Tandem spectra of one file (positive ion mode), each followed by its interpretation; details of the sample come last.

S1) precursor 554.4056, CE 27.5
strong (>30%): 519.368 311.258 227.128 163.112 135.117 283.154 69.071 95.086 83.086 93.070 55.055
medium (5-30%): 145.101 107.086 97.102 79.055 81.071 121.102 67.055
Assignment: Likely formula C31H52O7 ([M+NH4]+, ion C31H56NO7+). (p = 0.95).

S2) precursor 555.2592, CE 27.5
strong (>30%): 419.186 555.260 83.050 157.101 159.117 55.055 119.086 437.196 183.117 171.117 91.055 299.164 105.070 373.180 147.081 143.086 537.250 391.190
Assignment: Assigned ions: 419.186 C26H27O5+, 159.117 C12H15+, 157.101 C12H13+, 83.050 C5H7O+. The ion is C31H39O9+. (p = 1.00).

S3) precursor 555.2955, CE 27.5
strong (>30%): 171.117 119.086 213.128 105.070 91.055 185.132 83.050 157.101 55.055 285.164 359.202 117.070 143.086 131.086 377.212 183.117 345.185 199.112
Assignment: Assigned ions: 171.117 C13H15+, 119.086 C9H11+. The ion is C32H43O8+. (p = 0.90).

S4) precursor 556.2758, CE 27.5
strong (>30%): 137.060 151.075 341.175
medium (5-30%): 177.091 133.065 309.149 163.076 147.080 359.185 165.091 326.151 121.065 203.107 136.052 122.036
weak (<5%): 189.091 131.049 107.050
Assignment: Peaks explained: 177.091 C11H13O2+, 151.075 C9H11O2+, 137.060 C8H9O2+. Likely formula C27H38O11 ([M+NH4]+, ion C27H42NO11+). Class: Lignan glycosides. (p = 1.00).

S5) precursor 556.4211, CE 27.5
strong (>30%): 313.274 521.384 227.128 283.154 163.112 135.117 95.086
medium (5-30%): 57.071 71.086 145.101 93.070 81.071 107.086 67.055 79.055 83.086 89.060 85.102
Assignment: Fragment formulas: 521.384 C31H53O6+, 313.274 C19H37O3+, 283.154 C15H23O5+, 227.128 C12H19O4+. Likely formula C31H54O7 ([M+NH4]+, ion C31H58NO7+). Class: Glycerolipids. (p = 0.97).

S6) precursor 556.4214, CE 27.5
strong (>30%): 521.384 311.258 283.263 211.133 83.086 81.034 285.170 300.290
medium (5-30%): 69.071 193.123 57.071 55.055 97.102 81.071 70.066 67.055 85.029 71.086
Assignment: The ion is C31H58NO7+. (p = 0.97).

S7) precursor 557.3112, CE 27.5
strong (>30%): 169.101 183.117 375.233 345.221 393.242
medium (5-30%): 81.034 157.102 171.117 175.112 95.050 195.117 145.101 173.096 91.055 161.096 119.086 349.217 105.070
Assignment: Fragment formulas: 183.117 C14H15+, 169.101 C13H13+. The ion is C32H45O8+. (p = 0.99).

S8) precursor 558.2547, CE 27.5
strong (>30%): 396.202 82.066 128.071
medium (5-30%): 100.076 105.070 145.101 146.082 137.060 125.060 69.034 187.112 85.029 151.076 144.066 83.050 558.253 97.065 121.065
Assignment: Fragments: 396.202 C20H30NO7+, 128.071 C6H10NO2+, 100.076 C5H10NO+, 82.066 C5H8N+. Tentative composition C26H40NO12+. (p = 0.65).

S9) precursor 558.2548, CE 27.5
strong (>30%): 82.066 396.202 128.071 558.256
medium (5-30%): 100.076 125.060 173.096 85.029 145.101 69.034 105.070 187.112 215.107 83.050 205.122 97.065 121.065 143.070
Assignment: Assigned ions: 396.202 C20H30NO7+, 128.071 C6H10NO2+, 100.076 C5H10NO+, 82.066 C5H8N+. Tentative composition C26H40NO12+. (p = 0.65).

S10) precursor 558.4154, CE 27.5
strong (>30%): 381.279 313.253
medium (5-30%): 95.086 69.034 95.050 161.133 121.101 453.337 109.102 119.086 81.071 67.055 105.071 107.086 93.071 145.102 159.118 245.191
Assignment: Peaks explained: 381.279 C26H37O2+, 313.253 C22H33O+, 95.086 C7H11+. The ion is C34H56NO5+. (p = 0.99).

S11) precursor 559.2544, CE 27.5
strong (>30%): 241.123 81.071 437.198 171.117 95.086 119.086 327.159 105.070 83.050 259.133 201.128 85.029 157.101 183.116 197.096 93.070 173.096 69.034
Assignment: Fragments: 241.123 C16H17O2+, 81.071 C6H9+. The ion is C30H39O10+. (p = 0.98).

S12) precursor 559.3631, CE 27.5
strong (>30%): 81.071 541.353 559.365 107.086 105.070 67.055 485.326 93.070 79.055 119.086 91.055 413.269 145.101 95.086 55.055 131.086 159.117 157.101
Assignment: Assigned ions: 541.353 C33H49O6+, 81.071 C6H9+. The ion is C33H51O7+. (p = 0.95).

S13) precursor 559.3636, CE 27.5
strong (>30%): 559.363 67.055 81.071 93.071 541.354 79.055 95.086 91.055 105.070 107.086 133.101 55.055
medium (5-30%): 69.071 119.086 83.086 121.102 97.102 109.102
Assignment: Assigned ions: 541.354 C33H49O6+, 95.086 C7H11+, 93.071 C7H9+, 81.071 C6H9+, 79.055 C6H7+, 67.055 C5H7+. The ion is C33H51O7+. (p = 0.95).

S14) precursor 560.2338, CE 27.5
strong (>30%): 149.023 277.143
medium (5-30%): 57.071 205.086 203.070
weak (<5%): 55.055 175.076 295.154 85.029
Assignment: Fragments: 277.143 C16H21O4+, 205.086 C12H13O3+, 149.023 C8H5O3+, 57.071 C4H9+. Likely formula C25H34O13 ([M+NH4]+, ion C25H38NO13+). (p = 0.98).

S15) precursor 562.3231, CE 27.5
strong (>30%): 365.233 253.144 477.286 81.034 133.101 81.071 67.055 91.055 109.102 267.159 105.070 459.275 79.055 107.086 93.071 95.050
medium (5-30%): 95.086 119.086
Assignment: Likely formula C27H44O11 ([M+NH4]+, ion C27H48NO11+). (p = 0.97).

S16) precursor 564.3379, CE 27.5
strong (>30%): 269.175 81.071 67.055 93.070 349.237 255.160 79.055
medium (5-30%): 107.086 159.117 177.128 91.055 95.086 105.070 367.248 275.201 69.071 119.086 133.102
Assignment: Main product ions: 269.175 C15H25O4+, 93.070 C7H9+, 81.071 C6H9+, 67.055 C5H7+. Likely formula C27H46O11 ([M+NH4]+, ion C27H50NO11+). (p = 0.95).

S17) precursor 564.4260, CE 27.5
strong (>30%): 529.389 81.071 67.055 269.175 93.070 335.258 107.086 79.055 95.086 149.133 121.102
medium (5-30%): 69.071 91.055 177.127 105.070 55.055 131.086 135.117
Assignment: Fragment formulas: 529.389 C33H53O5+, 269.175 C15H25O4+, 81.071 C6H9+, 67.055 C5H7+. Likely formula C33H54O6 ([M+NH4]+, ion C33H58NO6+). (p = 0.99).

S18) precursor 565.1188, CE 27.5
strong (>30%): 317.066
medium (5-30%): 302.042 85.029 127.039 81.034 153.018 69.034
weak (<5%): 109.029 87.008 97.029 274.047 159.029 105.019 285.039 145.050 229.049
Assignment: Fragment formulas: 317.066 C16H13O7+, 85.029 C4H5O2+. [M+H]+ of C25H24O15: Isorhamnetin 3-(6''-malonylglucoside), COc1cc(-c2oc3cc(O)cc(O)c3c(=O)c2OC2OC(COC(=O)CC(=O)O)C(O)C(O)C2O)ccc1O, or an isomer much like it. Class: Flavonoids. (p = 0.92).
Structure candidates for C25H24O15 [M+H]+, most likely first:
  Isorhamnetin 3-(6''-malonylglucoside), COc1cc(-c2oc3cc(O)cc(O)c3c(=O)c2OC2OC(COC(=O)CC(=O)O)C(O)C(O)C2O)ccc1O: 0.49
  other: 0.51

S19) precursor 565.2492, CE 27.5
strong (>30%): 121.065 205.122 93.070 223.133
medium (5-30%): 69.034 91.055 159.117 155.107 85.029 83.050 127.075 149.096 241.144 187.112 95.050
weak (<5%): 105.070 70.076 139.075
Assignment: Assigned ions: 205.122 C13H17O2+, 121.065 C8H9O+. The ion is C25H41O14+. (p = 1.00).

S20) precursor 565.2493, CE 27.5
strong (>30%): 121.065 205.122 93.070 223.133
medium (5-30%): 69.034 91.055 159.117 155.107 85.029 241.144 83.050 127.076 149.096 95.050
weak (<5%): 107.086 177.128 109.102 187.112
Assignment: Assigned ions: 205.122 C13H17O2+, 121.065 C8H9O+, 93.070 C7H9+. The ion is C25H41O14+. (p = 1.00).

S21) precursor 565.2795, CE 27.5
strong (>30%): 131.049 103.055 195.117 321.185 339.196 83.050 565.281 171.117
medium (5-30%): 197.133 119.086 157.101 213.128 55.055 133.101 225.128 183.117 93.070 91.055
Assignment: Main product ions: 195.117 C15H15+, 131.049 C9H7O+, 103.055 C8H7+. The ion is C33H41O8+. (p = 0.91).

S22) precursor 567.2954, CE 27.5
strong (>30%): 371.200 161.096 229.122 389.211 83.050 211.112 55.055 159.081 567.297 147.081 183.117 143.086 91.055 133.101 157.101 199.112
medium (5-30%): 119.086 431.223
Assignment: Fragment formulas: 389.211 C26H29O3+, 371.200 C26H27O2+, 229.122 C15H17O2+, 161.096 C11H13O+. The ion is C33H43O8+. (p = 1.00).

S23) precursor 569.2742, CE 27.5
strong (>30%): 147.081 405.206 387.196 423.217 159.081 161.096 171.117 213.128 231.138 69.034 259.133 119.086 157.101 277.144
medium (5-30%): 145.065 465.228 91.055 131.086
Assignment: Main product ions: 423.217 C26H31O5+, 405.206 C26H29O4+, 387.196 C26H27O3+, 147.081 C10H11O+. The ion is C32H41O9+. (p = 1.00).

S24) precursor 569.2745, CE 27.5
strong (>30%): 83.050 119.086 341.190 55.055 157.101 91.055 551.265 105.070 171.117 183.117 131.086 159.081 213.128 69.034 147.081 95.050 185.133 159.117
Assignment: Main product ions: 157.101 C12H13+, 119.086 C9H11+, 83.050 C5H7O+, 55.055 C4H7+. Likely formula C32H40O9 ([M+H]+, ion C32H41O9+). (p = 0.92).

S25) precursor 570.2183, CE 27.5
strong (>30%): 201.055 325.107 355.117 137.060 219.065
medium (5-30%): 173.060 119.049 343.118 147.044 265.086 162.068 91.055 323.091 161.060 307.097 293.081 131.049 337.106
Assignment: Main product ions: 201.055 C12H9O3+, 137.060 C8H9O2+. Likely formula C26H32O13 ([M+NH4]+, ion C26H36NO13+). (p = 0.97).
Structure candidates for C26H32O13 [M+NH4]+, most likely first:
  COc1cc(C=CC(=O)O)ccc1OC(CO)C(O)c1ccc(OC2OC(CO)C(O)C(O)C2O)c(OC)c1: 0.08
  COc1cc(C(OC2OC(CO)C(O)C(O)C2O)C(CO)Oc2ccc(C=CC(=O)O)cc2OC)ccc1O (in silico): 0.05
  other: 0.87

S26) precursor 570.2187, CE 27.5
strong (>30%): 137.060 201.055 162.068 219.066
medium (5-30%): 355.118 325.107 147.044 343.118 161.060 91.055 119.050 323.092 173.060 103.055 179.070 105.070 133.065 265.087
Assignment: Assigned ions: 343.118 C19H19O6+, 219.066 C12H11O4+, 201.055 C12H9O3+, 161.060 C10H9O2+, 147.044 C9H7O2+, 137.060 C8H9O2+. Level 3: related to the [M+NH4]+ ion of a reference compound, COc1ccc(C(OC2OC(CO)C(O)C(O)C2O)C(CO)Oc2ccc(C=CCO)cc2OC)cc1O, with +O -H2 (+13.9793 Da). That gives C26H32O13 ([M+NH4]+). The link is tentative.

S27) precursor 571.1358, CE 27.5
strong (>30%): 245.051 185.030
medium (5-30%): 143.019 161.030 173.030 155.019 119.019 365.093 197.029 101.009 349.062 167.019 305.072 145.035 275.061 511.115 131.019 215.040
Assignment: No confident match or formula.

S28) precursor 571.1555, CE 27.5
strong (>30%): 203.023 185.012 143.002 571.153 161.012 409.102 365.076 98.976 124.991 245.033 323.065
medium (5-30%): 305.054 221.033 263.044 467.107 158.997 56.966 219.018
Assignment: Not annotated.

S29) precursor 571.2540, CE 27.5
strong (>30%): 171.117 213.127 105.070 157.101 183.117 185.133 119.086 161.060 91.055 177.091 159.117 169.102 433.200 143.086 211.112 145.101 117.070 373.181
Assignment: Peaks explained: 213.127 C15H17O+, 171.117 C13H15+, 157.101 C12H13+, 105.070 C8H9+. The ion is C31H39O10+. (p = 1.00).

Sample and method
Source given for the study: Melia azedarach
Mass spectrometer: Q Exactive
Data set: Reference metabolome of Melia azedarach, several tissues, redundant spectra removed
